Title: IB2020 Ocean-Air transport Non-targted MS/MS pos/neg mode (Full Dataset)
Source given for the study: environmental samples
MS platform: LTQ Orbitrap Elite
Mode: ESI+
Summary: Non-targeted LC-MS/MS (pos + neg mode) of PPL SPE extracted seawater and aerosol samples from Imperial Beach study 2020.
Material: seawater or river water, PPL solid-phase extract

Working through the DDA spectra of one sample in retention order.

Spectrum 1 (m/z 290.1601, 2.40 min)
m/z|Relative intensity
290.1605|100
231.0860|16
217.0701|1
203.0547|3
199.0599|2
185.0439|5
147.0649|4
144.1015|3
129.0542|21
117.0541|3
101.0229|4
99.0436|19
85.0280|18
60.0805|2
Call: Level 3: CAR 6:1;O2 | C13H23NO6 | [M+H]+.
Peaks: m/z 60.0805 C3H10N+; m/z 85.0280 C4H5O2+; m/z 99.0436 C5H7O2+; m/z 101.0229 C4H5O3+; m/z 117.0541 C5H9O3+; m/z 129.0542 C6H9O3+; m/z 144.1015 C7H14NO2+; m/z 147.0649 C6H11O4+; m/z 203.0547 C8H11O6+ (loss of C5H13N); m/z 217.0701 C9H13O6+ (loss of C4H11N); m/z 231.0860 C10H15O6+ (loss of C3H9N); m/z 290.1605 C13H24NO6+ (precursor)

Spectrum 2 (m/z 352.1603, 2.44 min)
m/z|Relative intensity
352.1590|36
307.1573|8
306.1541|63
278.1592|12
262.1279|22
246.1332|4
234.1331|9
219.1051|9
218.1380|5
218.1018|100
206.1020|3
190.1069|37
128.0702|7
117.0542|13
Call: Ion C14H26NO9+, likely [M+H]+ of C14H25NO9; structure open. Likely class: Carboxylic acids and derivatives. Estimated probability 0.81.
Peaks: m/z 117.0542 C5H9O3+; m/z 128.0702 C6H10NO2+; m/z 190.1069 C8H16NO4+; m/z 218.1018 C9H16NO5+; m/z 218.1380 C10H20NO4+; m/z 234.1331 C10H20NO5+; m/z 246.1332 C11H20NO5+; m/z 262.1279 C11H20NO6+ (loss of C3H6O3); m/z 278.1592 C12H24NO6+ (loss of C2H2O3); m/z 306.1541 C13H24NO7+ (loss of CH2O2); m/z 352.1590 C14H26NO9+ (precursor)

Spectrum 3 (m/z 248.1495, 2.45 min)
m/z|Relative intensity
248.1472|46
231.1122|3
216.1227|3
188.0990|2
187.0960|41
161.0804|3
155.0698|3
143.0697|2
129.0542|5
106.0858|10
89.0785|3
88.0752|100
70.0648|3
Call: Ion C11H22NO5+, likely [M+H]+ of C11H21NO5; structure open. Estimated probability 0.95.
Peaks: m/z 88.0752 C4H10NO+; m/z 106.0858 C4H12NO2+; m/z 129.0542 C6H9O3+; m/z 187.0960 C9H15O4+ (loss of C2H7NO); m/z 248.1472 C11H22NO5+ (precursor)
Ranked candidates for C11H21NO5 [M+H]+: 7-[bis(2-hydroxyethyl)amino]-7-oxoheptanoic acid, O=C(O)CCCCCC(=O)N(CCO)CCO (0.08); O=C(O)CCCCCC(=O)OCCNCCO (in silico) (0.06); something else (0.86)

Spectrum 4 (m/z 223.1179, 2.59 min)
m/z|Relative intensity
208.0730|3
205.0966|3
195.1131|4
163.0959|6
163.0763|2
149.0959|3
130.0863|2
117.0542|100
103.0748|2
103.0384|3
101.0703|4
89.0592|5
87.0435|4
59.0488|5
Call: Ion C9H19O6+, likely [M+H]+ of C9H18O6; structure open. Estimated probability 0.96.
Peaks: m/z 59.0488 C3H7O+; m/z 87.0435 C4H7O2+; m/z 89.0592 C4H9O2+; m/z 117.0542 C5H9O3+; m/z 163.0959 C7H15O4+ (loss of C2H4O2)
Ranked candidates for C9H18O6 [M+H]+: methyl 2-[2-[2-(2-hydroxyethoxy)ethoxy]ethoxy]acetate, COC(=O)COCCOCCOCCO (0.22); 2-[2-(2-hydroxyethoxy)ethoxy]ethyl 2-methoxyacetate, COCC(=O)OCCOCCOCCO (0.12); something else (0.66)

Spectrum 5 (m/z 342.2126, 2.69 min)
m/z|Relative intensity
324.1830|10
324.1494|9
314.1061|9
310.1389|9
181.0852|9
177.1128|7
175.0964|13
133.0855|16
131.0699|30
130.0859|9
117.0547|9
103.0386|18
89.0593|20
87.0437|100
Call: Ion C14H32NO8+, likely [M+NH4]+ of C14H28O8; structure open. Estimated probability 0.95.
Peaks: m/z 87.0437 C4H7O2+; m/z 89.0593 C4H9O2+; m/z 103.0386 C4H7O3+; m/z 117.0547 C5H9O3+; m/z 131.0699 C6H11O3+; m/z 133.0855 C6H13O3+; m/z 175.0964 C8H15O4+; m/z 181.0852 C10H13O3+
Ranked candidates for C14H28O8 [M+NH4]+: formylmethyl hexaethylene glycol, O=CCOCCOCCOCCOCCOCCOCCO (0.20); something else (0.80)

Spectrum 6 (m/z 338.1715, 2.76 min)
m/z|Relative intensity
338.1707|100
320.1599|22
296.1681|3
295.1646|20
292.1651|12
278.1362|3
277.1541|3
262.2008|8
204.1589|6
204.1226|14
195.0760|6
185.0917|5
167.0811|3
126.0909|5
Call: The ion is C16H24N3O5+. Estimated probability 0.99.
Peaks: m/z 126.0909 C7H12NO+; m/z 167.0811 C8H11N2O2+; m/z 185.0917 C8H13N2O3+; m/z 195.0760 C9H11N2O3+; m/z 204.1226 C9H18NO4+; m/z 277.1541 C15H21N2O3+ (loss of CH3NO2); m/z 278.1362 C15H20NO4+ (loss of CH4N2O); m/z 292.1651 C15H22N3O3+ (loss of CH2O2); m/z 295.1646 C15H23N2O4+ (loss of HNCO); m/z 320.1599 C16H22N3O4+ (loss of H2O); m/z 338.1707 C16H24N3O5+ (precursor)

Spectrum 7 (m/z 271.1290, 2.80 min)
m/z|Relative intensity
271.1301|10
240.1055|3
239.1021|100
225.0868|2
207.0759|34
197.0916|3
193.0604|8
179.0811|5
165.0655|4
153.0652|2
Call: Ion C12H19N2O5+, likely [M+H]+ of C12H18N2O5; structure open. Estimated probability 0.89.
Peaks: m/z 179.0811 C9H11N2O2+ (loss of C3H8O3); m/z 193.0604 C9H9N2O3+ (loss of C3H10O2); m/z 207.0759 C10H11N2O3+ (loss of C2H8O2); m/z 239.1021 C11H15N2O4+ (loss of CH4O); m/z 271.1301 C12H19N2O5+ (precursor)
Ranked candidates for C12H18N2O5 [M+H]+: 2-(2-methoxyethoxy)-N-(2-methoxyethyl)-5-nitroaniline, COCCNc1cc([N+](=O)[O-])ccc1OCCOC (0.12); something else (0.88)

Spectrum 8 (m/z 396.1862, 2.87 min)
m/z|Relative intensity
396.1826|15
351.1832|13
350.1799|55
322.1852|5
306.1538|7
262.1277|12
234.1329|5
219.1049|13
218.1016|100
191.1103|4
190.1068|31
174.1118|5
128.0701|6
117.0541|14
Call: The ion is C16H30NO10+. Estimated probability 0.96.
Peaks: m/z 117.0541 C5H9O3+; m/z 128.0701 C6H10NO2+; m/z 174.1118 C8H16NO3+; m/z 190.1068 C8H16NO4+; m/z 218.1016 C9H16NO5+; m/z 234.1329 C10H20NO5+; m/z 262.1277 C11H20NO6+; m/z 306.1538 C13H24NO7+ (loss of C3H6O3); m/z 322.1852 C14H28NO7+ (loss of C2H2O3); m/z 350.1799 C15H28NO8+ (loss of CH2O2); m/z 396.1826 C16H30NO10+ (precursor)

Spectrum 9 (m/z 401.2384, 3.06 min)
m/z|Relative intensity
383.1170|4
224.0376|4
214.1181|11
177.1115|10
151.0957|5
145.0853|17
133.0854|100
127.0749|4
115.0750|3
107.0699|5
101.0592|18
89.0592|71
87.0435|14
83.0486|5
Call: Ion C17H37O10+, likely [M+H]+ of C17H36O10; structure open. Estimated probability 0.96.
Peaks: m/z 83.0486 C5H7O+; m/z 87.0435 C4H7O2+; m/z 89.0592 C4H9O2+; m/z 101.0592 C5H9O2+; m/z 107.0699 C4H11O3+; m/z 127.0749 C7H11O2+; m/z 133.0854 C6H13O3+; m/z 145.0853 C7H13O3+; m/z 151.0957 C6H15O4+; m/z 177.1115 C8H17O4+
Ranked candidates for C17H36O10 [M+H]+: OCCOCCOCCOCCOCC(O)COCCOCCOCCO (in silico) (0.08); OCCOCCOCCOCCOCC(CO)OCCOCCOCCO (in silico) (0.03); something else (0.89)

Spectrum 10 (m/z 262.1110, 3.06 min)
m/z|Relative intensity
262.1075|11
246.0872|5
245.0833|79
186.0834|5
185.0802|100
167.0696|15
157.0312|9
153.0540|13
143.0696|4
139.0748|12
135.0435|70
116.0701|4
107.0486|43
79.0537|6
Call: The ion is C11H20NO4S+. Estimated probability 0.94.
Peaks: m/z 79.0537 C6H7+; m/z 107.0486 C7H7O+; m/z 135.0435 C8H7O2+; m/z 139.0748 C8H11O2+; m/z 153.0540 C8H9O3+; m/z 157.0312 C7H9O2S+; m/z 167.0696 C9H11O3+ (loss of C2H9NOS); m/z 185.0802 C9H13O4+ (loss of C2H7NS); m/z 245.0833 C11H17O4S+ (loss of NH3); m/z 262.1075 C11H20NO4S+ (precursor)

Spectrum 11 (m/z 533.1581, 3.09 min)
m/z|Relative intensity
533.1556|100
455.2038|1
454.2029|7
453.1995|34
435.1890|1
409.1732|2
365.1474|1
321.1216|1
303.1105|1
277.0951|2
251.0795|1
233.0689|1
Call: No annotation.

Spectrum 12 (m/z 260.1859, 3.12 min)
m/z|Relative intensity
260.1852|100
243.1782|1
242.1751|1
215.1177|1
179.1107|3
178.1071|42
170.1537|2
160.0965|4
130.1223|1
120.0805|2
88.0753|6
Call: The ion is C13H26NO4+. Estimated probability 0.98.
Peaks: m/z 88.0753 C4H10NO+; m/z 120.0805 C8H10N+; m/z 160.0965 C7H14NO3+; m/z 170.1537 C10H20NO+ (loss of C3H6O3); m/z 178.1071 C7H16NO4+ (loss of C6H10); m/z 260.1852 C13H26NO4+ (precursor)

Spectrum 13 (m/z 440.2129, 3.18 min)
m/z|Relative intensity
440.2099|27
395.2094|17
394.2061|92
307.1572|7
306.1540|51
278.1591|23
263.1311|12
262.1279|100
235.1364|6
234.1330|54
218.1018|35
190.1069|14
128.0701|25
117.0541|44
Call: Ion C18H34NO11+, likely [M+H]+ of C18H33NO11; structure open. Likely class: Carboxylic acids and derivatives. Estimated probability 0.93.
Peaks: m/z 117.0541 C5H9O3+; m/z 128.0701 C6H10NO2+; m/z 190.1069 C8H16NO4+; m/z 218.1018 C9H16NO5+; m/z 234.1330 C10H20NO5+; m/z 262.1279 C11H20NO6+; m/z 278.1591 C12H24NO6+; m/z 306.1540 C13H24NO7+; m/z 394.2061 C17H32NO9+ (loss of CH2O2); m/z 440.2099 C18H34NO11+ (precursor)

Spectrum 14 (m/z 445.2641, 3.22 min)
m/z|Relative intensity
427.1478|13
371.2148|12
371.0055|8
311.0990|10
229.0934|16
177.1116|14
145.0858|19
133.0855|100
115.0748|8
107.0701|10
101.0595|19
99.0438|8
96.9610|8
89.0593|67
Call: Ion C19H41O11+, likely [M+H]+ of C19H40O11; structure open. Estimated probability 0.91.
Peaks: m/z 89.0593 C4H9O2+; m/z 99.0438 C5H7O2+; m/z 101.0595 C5H9O2+; m/z 107.0701 C4H11O3+; m/z 115.0748 C6H11O2+; m/z 133.0855 C6H13O3+; m/z 145.0858 C7H13O3+; m/z 177.1116 C8H17O4+

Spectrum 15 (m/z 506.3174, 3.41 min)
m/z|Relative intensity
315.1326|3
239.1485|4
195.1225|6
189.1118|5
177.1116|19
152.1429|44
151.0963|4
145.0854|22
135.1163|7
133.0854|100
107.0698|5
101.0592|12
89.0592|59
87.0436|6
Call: The ion is C21H48NO12+. Estimated probability 1.00.
Peaks: m/z 87.0436 C4H7O2+; m/z 89.0592 C4H9O2+; m/z 101.0592 C5H9O2+; m/z 107.0698 C4H11O3+; m/z 133.0854 C6H13O3+; m/z 135.1163 C10H15+; m/z 145.0854 C7H13O3+; m/z 151.0963 C6H15O4+; m/z 152.1429 C10H18N+; m/z 177.1116 C8H17O4+; m/z 189.1118 C9H17O4+; m/z 195.1225 C8H19O5+; m/z 239.1485 C10H23O6+

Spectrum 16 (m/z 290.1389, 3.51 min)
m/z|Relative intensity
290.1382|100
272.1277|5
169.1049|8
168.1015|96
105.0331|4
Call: Putatively Benzoylecgonine (C16H19NO4, [M+H]+): CN1C2CCC1C(C(=O)O)C(OC(=O)c1ccccc1)C2.
Peaks: m/z 105.0331 C7H5O+ benzoyl; m/z 168.1015 C9H14NO2+ (piece *C1CC2CCC(C1C(=O)O)N2C); m/z 272.1277 C16H18NO3+ (loss of H2O); m/z 290.1382 C16H20NO4+ (precursor)

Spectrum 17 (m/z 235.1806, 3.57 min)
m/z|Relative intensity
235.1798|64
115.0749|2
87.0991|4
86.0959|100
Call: Ion C14H23N2O+, likely [M+H]+ of C14H22N2O; structure open. Estimated probability 0.99.
Peaks: m/z 86.0959 C5H12N+; m/z 235.1798 C14H23N2O+ (precursor)

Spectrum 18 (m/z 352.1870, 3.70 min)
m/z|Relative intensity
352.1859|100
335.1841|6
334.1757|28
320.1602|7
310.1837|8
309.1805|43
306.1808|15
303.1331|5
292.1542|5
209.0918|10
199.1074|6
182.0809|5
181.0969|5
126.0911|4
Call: The ion is C17H26N3O5+. Estimated probability 0.98.
Peaks: m/z 126.0911 C7H12NO+; m/z 181.0969 C9H13N2O2+; m/z 182.0809 C9H12NO3+; m/z 199.1074 C9H15N2O3+; m/z 209.0918 C10H13N2O3+; m/z 292.1542 C16H22NO4+ (loss of CH4N2O); m/z 303.1331 C16H19N2O4+ (loss of CH7NO); m/z 306.1808 C16H24N3O3+ (loss of CH2O2); m/z 309.1805 C16H25N2O4+ (loss of HNCO); m/z 320.1602 C16H22N3O4+ (loss of CH4O); m/z 334.1757 C17H24N3O4+ (loss of H2O); m/z 335.1841 C17H25N3O4+•; m/z 352.1859 C17H26N3O5+ (precursor)

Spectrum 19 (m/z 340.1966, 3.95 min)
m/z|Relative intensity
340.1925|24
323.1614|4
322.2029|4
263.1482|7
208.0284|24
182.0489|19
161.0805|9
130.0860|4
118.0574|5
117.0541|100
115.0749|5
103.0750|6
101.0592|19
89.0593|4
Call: Ion C14H30NO8+, likely [M+NH4]+ of C14H26O8; structure open. Estimated probability 0.93.
Peaks: m/z 89.0593 C4H9O2+; m/z 101.0592 C5H9O2+; m/z 103.0750 C5H11O2+; m/z 115.0749 C6H11O2+; m/z 117.0541 C5H9O3+; m/z 161.0805 C7H13O4+; m/z 263.1482 C12H23O6+ (loss of C2H7NO2); m/z 340.1925 C14H30NO8+ (precursor)
Ranked candidates for C14H26O8 [M+NH4]+: CCOC(=O)CCOCCOCCOCCOCCC(=O)O (0.20); CCOC(=O)CCOCCOCCOCCOCC(=O)OC (0.13); something else (0.67)

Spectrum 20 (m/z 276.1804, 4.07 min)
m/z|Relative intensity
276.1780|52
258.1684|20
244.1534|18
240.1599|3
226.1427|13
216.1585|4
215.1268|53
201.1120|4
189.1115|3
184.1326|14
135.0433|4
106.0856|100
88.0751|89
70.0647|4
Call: Ion C13H26NO5+, likely [M+H]+ of C13H25NO5; structure open. Estimated probability 0.96.
Peaks: m/z 88.0751 C4H10NO+; m/z 106.0856 C4H12NO2+; m/z 184.1326 C10H18NO2+ (loss of C3H8O3); m/z 215.1268 C11H19O4+ (loss of C2H7NO); m/z 226.1427 C12H20NO3+ (loss of CH6O2); m/z 244.1534 C12H22NO4+ (loss of CH4O); m/z 258.1684 C13H24NO4+ (loss of H2O); m/z 276.1780 C13H26NO5+ (precursor)
Ranked candidates for C13H25NO5 [M+H]+: O=C(O)CCCCCCCC(=O)OCCNCCO (in silico) (0.19); O=C(O)CCCCCCCC(=O)N(CCO)CCO (in silico) (0.05); something else (0.76)

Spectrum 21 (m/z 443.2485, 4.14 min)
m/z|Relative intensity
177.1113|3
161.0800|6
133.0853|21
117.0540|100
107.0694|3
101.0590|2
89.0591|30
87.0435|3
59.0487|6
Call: Ion C19H39O11+, likely [M+H]+ of C19H38O11; structure open. Estimated probability 0.99.
Peaks: m/z 59.0487 C3H7O+; m/z 89.0591 C4H9O2+; m/z 117.0540 C5H9O3+; m/z 133.0853 C6H13O3+; m/z 161.0800 C7H13O4+
Ranked candidates for C19H38O11 [M+H]+: COC(=O)COCCOCCOCCOCCOCCOCCOCCOCCO (0.43); O=C(O)CCOCCOCCOCCOCCOCCOCCOCCOCCO (0.10); something else (0.47)

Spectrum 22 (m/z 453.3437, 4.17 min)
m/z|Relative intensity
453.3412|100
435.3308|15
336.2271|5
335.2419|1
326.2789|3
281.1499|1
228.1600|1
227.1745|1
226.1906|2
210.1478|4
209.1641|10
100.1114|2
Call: The ion is C24H45N4O4+. Estimated probability 1.00.
Peaks: m/z 100.1114 C6H14N+; m/z 209.1641 C12H21N2O+; m/z 210.1478 C12H20NO2+; m/z 226.1906 C12H24N3O+; m/z 227.1745 C12H23N2O2+; m/z 326.2789 C18H36N3O2+; m/z 335.2419 C18H31N4O2+; m/z 336.2271 C18H30N3O3+; m/z 435.3308 C24H43N4O3+ (loss of H2O); m/z 453.3412 C24H45N4O4+ (precursor)

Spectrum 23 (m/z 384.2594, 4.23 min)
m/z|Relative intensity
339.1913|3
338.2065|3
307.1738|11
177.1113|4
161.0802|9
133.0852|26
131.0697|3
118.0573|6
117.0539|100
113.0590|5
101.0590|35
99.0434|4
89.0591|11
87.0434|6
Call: Ion C17H38NO8+, likely [M+NH4]+ of C17H34O8; structure open. Estimated probability 0.95.
Peaks: m/z 87.0434 C4H7O2+; m/z 89.0591 C4H9O2+; m/z 101.0590 C5H9O2+; m/z 113.0590 C6H9O2+; m/z 117.0539 C5H9O3+; m/z 133.0852 C6H13O3+; m/z 161.0802 C7H13O4+; m/z 177.1113 C8H17O4+; m/z 307.1738 C14H27O7+ (loss of C3H11NO)
Ranked candidates for C17H34O8 [M+NH4]+: COC(=O)CCOCCOCCOCCOCCOCCOC(C)C (0.11); something else (0.89)

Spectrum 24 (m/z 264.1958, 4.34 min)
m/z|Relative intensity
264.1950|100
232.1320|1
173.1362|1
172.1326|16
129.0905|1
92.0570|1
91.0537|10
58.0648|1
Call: Ion C16H26NO2+, likely [M]+ of C16H26NO2; structure open. Estimated probability 0.92.
Peaks: m/z 58.0648 C3H8N+; m/z 91.0537 C7H7+; m/z 129.0905 C7H13O2+; m/z 172.1326 C9H18NO2+ (loss of C7H8); m/z 264.1950 C16H26NO2+ (precursor)
Ranked candidates: COC(=O)CCCCC[N+](C)(C)Cc1ccccc1 as [M]+ (in silico) (0.21); methyl 6-[benzyl(ethyl)amino]hexanoate, CCN(CCCCCC(=O)OC)Cc1ccccc1 as [M+H]+ (0.09); something else (0.70)

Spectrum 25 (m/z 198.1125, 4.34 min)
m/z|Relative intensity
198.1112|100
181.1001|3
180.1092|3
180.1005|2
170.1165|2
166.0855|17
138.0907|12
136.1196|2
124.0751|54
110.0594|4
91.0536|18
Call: Ion C10H16NO3+, likely [M+H]+ of C10H15NO3; structure open. Estimated probability 0.71.
Peaks: m/z 91.0536 C7H7+; m/z 110.0594 C6H8NO+ (loss of C4H8O2); m/z 124.0751 C7H10NO+ (loss of C3H6O2); m/z 138.0907 C8H12NO+ (loss of C2H4O2); m/z 166.0855 C9H12NO2+ (loss of CH4O); m/z 170.1165 C9H16NO2+ (loss of CO); m/z 180.1005 C10H14NO2+ (loss of H2O); m/z 198.1112 C10H16NO3+ (precursor)

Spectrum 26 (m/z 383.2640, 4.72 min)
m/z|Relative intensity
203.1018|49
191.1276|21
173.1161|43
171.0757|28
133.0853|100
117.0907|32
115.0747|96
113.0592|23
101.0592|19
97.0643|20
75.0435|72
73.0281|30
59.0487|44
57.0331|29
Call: Ion C18H39O8+, likely [M+H]+ of C18H38O8; structure open. Estimated probability 0.95.
Peaks: m/z 57.0331 C3H5O+; m/z 59.0487 C3H7O+; m/z 73.0281 C3H5O2+; m/z 75.0435 C3H7O2+; m/z 97.0643 C6H9O+; m/z 101.0592 C5H9O2+; m/z 113.0592 C6H9O2+; m/z 115.0747 C6H11O2+; m/z 117.0907 C6H13O2+; m/z 133.0853 C6H13O3+; m/z 173.1161 C9H17O3+; m/z 191.1276 C9H19O4+

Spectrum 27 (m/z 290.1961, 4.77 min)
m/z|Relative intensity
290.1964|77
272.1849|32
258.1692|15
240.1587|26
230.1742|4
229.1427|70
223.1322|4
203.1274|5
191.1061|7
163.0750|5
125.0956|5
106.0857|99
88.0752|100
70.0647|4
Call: Ion C14H28NO5+, likely [M+H]+ of C14H27NO5; structure open. Estimated probability 0.98.
Peaks: m/z 70.0647 C4H8N+; m/z 88.0752 C4H10NO+; m/z 106.0857 C4H12NO2+; m/z 125.0956 C8H13O+; m/z 191.1061 C12H15O2+ (loss of C2H13NO3); m/z 203.1274 C10H19O4+ (loss of C4H9NO); m/z 223.1322 C13H19O3+ (loss of CH9NO2); m/z 229.1427 C12H21O4+ (loss of C2H7NO); m/z 230.1742 C12H24NO3+ (loss of C2H4O2); m/z 240.1587 C13H22NO3+ (loss of CH6O2); m/z 258.1692 C13H24NO4+ (loss of CH4O); m/z 272.1849 C14H26NO4+ (loss of H2O); m/z 290.1964 C14H28NO5+ (precursor)
Ranked candidates for C14H27NO5 [M+H]+: O=C(O)CCCCCCCCC(=O)OCCNCCO (in silico) (0.11); something else (0.89)

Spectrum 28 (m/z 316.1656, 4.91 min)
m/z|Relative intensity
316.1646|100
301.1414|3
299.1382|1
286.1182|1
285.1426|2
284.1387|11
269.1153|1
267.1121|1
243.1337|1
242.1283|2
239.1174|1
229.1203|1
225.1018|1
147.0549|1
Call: Ion C17H22N3O3+, likely [M+H]+ of C17H21N3O3; structure open. Estimated probability 0.93.
Peaks: m/z 147.0549 C8H7N2O+; m/z 225.1018 C14H13N2O+ (loss of C3H9NO2); m/z 239.1174 C15H15N2O+ (loss of C2H7NO2); m/z 242.1283 C14H16N3O+ (loss of C3H6O2); m/z 267.1121 C16H15N2O2+ (loss of CH7NO); m/z 284.1387 C16H18N3O2+ (loss of CH4O); m/z 286.1182 C15H16N3O3+ (loss of C2H6); m/z 299.1382 C17H19N2O3+ (loss of NH3); m/z 301.1414 C16H19N3O3+•; m/z 316.1646 C17H22N3O3+ (precursor)

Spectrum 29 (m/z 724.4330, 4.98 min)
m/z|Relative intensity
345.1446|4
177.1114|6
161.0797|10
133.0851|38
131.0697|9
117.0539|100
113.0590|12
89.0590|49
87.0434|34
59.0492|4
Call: Ion C31H66NO17+, likely [M+NH4]+ of C31H62O17; structure open. Likely class: Carboxylic acids and derivatives. Estimated probability 0.96.
Peaks: m/z 59.0492 C3H7O+; m/z 87.0434 C4H7O2+; m/z 89.0590 C4H9O2+; m/z 113.0590 C6H9O2+; m/z 117.0539 C5H9O3+; m/z 131.0697 C6H11O3+; m/z 133.0851 C6H13O3+; m/z 161.0797 C7H13O4+; m/z 177.1114 C8H17O4+
Ranked candidates for C31H62O17 [M+NH4]+: COC(=O)COCCOCCOCCOCCOCCOCCOCCOCCOCCOCCOCCOCCOCCOCCO (0.44); O=C(O)CCOCCOCCOCCOCCOCCOCCOCCOCCOCCOCCOCCOCCOCCOCCO (0.09); something else (0.47)

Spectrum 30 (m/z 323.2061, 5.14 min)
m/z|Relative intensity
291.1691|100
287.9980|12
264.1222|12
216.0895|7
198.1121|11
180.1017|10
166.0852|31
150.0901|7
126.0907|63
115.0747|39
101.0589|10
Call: Not annotated.

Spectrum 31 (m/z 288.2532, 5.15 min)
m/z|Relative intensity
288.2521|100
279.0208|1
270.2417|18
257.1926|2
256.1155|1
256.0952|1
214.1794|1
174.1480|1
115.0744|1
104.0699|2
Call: The ion is C16H34NO3+. Estimated probability 0.99.
Peaks: m/z 104.0699 C4H10NO2+; m/z 174.1480 C9H20NO2+; m/z 270.2417 C16H32NO2+ (loss of H2O); m/z 288.2521 C16H34NO3+ (precursor)
Ranked candidates for C16H33NO3 [M+H]+: carboxymethyl-(2-hydroxydodecyl)-dimethylazanium, CCCCCCCCCCC(O)C[N+](C)(C)CC(=O)[O-] (0.15); something else (0.85)

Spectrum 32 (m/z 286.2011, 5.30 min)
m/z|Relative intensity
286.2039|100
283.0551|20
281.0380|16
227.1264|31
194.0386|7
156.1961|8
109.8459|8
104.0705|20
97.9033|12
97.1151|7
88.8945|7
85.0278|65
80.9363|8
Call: The ion is C15H28NO4+. Estimated probability 0.95.
Peaks: m/z 85.0278 C4H5O2+; m/z 104.0705 C4H10NO2+; m/z 227.1264 C12H19O4+ (loss of C3H9N)

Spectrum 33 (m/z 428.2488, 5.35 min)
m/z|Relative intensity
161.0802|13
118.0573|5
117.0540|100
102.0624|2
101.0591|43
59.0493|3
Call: Ion C18H38NO10+, likely [M+NH4]+ of C18H34O10; structure open. Estimated probability 0.94.
Peaks: m/z 101.0591 C5H9O2+; m/z 117.0540 C5H9O3+; m/z 161.0802 C7H13O4+
Ranked candidates for C18H34O10 [M+NH4]+: COC(=O)COCCOCCOCCOCCOCCOCCOCC(C)=O (in silico) (0.07); CCOC(=O)CCOCCOCCOCCOCCOCCOCC(=O)OC (0.06); something else (0.87)
